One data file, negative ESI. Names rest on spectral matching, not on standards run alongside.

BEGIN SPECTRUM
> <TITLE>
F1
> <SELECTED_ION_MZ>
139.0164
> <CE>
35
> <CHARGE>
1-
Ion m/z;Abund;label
78.9588;100;O3P- (C3H8O lost)
END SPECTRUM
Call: C3H8O4P-; most likely C3H9O4P as [M-H]-. No structure assigned. Confidence 0.92. RT = 2.9 min.
Candidates for C3H9O4P [M-H]-, with the chance of each: 0.42 Isopropyl dihydrogen phosphate, CC(C)OP(=O)(O)O; 0.06 propyl dihydrogen phosphate, CCCOP(=O)(O)O; 0.04 ethyl methyl hydrogen phosphate, CCOP(=O)(O)OC; 0.48 none of these

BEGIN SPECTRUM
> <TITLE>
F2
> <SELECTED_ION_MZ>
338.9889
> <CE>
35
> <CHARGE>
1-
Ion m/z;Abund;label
78.9587;48;O3P-
96.9693;100;H2O4P-
101.0519;2;
138.9800;4;
158.9251;5;
176.9359;4;
241.0119;8;C6H10O8P- (H3PO4 lost)
338.9885;6;C6H13O12P2- (precursor)
END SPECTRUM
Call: C6H13O12P2-; most likely C6H14O12P2 as [M-H]-. No structure assigned. Confidence 0.99. RT = 2.9 min.
Candidates for C6H14O12P2 [M-H]-, with the chance of each: 0.30 Fosfructose, O=P(O)(O)OCC1OC(O)(COP(=O)(O)O)C(O)C1O; 0.14 1,6-di-O-phosphono-fructose, O=C(COP(=O)(O)O)C(O)C(O)C(O)COP(=O)(O)O; 0.13 Fructose 2,6-bisphosphate, O=P(O)(O)OCC1OC(CO)(OP(=O)(O)O)C(O)C1O; 0.43 none of these

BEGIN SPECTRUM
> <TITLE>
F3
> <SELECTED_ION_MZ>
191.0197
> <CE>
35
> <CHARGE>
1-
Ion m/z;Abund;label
53.9479;3;
56.9431;6;
57.0343;9;C3H5O-
58.9586;21;
59.0136;6;C2H3O2- acetate or sugar cross-ring ion
67.0186;5;C4H3O-
85.0292;41;C4H5O2-
87.0085;55;C3H3O3-
99.0085;13;
100.9327;4;
102.9484;40;
111.0084;100;C5H3O3- (CH4O4 lost)
127.8546;3;
129.0189;5;C5H5O4- (CH2O3 lost)
146.8984;6;
146.9386;11;
191.0198;7;C6H7O7- (precursor)
END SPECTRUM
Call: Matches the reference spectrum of Citric acid. Formula C6H8O7, ion [M-H]-, structure OC(=O)CC(O)(CC(=O)O)C(=O)O. RT = 3.0 min

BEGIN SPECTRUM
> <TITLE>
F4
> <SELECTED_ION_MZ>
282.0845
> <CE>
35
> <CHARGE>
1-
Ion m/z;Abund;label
107.0360;2;C4H3N4-
108.0199;9;C4H2N3O-
126.0305;4;C4H4N3O2-
133.0153;34;
147.9651;2;
150.0418;100;C5H4N5O-
203.1350;2;
238.2555;2;
272.1168;2;
282.0841;14;C10H12N5O5- (precursor)
END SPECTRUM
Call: Level 2: Guanosine | C10H13N5O5 | [M-H]- | N=c1nc(O)c2ncn(C3OC(CO)C(O)C3O)c2[nH]1. RT = 3.0 min

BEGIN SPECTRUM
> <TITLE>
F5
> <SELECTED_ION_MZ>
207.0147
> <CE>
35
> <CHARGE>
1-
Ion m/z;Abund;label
59.0135;18;C2H3O2-
71.0135;7;C3H3O2-
72.9928;3;
73.0292;9;C3H5O2-
73.9458;3;
75.0084;91;C2H3O3-
78.9587;12;
87.0087;2;
88.9878;3;
89.0241;11;C3H5O3-
101.0241;3;
101.9408;7;
118.9928;5;
135.0296;100;C4H7O5- (C2O3 lost)
148.0466;2;
159.8602;2;
161.0451;5;
162.9823;3;
167.1040;2;
END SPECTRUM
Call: C6H7O8-; most likely C6H8O8 as [M-H]-. No structure assigned. Confidence 0.99. RT = 3.0 min.
Candidates for C6H8O8 [M-H]-, with the chance of each: 0.37 3,4-dihydroxy-2-oxalooxybutanoic acid, O=C(O)C(=O)OC(C(=O)O)C(O)CO; 0.07 2,3-dihydroxy-4-oxalooxybutanoic acid, O=C(O)C(=O)OCC(O)C(O)C(=O)O (in silico); 0.03 2,4-dihydroxy-3-oxalooxybutanoic acid, O=C(O)C(=O)OC(CO)C(O)C(=O)O (in silico); 0.53 none of these

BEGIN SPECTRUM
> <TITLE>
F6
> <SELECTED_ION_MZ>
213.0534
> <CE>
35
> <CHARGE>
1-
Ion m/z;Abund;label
76.9748;4;
78.9587;100;O3P-
96.9693;5;H2O4P-
101.0797;3;
122.9853;3;
139.0163;25;C3H8O4P- (C3H6O2 lost)
148.9815;4;
152.9956;4;C3H6O5P- (C3H8O lost)
191.8612;3;
213.0534;8;C6H14O6P- (precursor)
END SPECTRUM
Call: Ion formula C6H14O6P-; adduct and structure open. Confidence 1.00. RT = 3.0 min

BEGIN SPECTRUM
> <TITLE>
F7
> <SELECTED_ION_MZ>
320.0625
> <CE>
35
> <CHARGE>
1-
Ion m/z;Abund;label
86.0244;7;C3H4NO2-
110.0244;100;C5H4NO2-
111.0084;10;C5H3O3-
128.0350;23;C5H6NO3-
172.0611;3;
196.0615;3;
240.0512;20;C10H10NO6- (CH4O4 lost)
284.0408;2;
END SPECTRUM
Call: C11H14NO10-; most likely C11H15NO10 as [M-H]-. No structure assigned. Confidence 1.00. RT = 3.0 min.
Candidates for C11H15NO10 [M-H]-, with the chance of each: 0.47 O=C(O)CCC(NC(=O)CC(O)(CC(=O)O)C(=O)O)C(=O)O; 0.30 O=C(O)CCC(NC(=O)C(O)(CC(=O)O)CC(=O)O)C(=O)O; 0.23 none of these

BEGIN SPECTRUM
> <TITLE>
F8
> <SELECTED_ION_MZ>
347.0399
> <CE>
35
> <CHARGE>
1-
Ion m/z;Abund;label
78.9587;100;O3P- metaphosphate
92.0252;3;C4H2N3-
96.9693;36;H2O4P- dihydrogen phosphate
135.0308;16;C5H3N4O-
211.0013;5;
347.0395;18;C10H12N4O8P- (precursor)
END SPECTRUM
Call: Putatively Inosine-5'-monophosphate (C10H13N4O8P, [M-H]-): n1c[nH]c(=O)c2ncn(C3OC(COP(=O)(O)O)C(O)C3O)c12. RT = 3.0 min

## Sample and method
Sample origin: Homo sapiens
Mass spectrometer: Thermo Fusion Tribrid Orbitrap
Study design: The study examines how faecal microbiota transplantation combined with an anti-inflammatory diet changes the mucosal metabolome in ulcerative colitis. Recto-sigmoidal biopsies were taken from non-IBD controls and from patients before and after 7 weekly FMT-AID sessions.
Material: colon biopsy
Treatment: before FMT-AID
Clinical group: ulcerative colitis
This injection: chromatography: Reversed phase; ACQUITY UPLC CSH C18 (100 x 1 mm, 1.7 um); sample source: Biopsy
Project: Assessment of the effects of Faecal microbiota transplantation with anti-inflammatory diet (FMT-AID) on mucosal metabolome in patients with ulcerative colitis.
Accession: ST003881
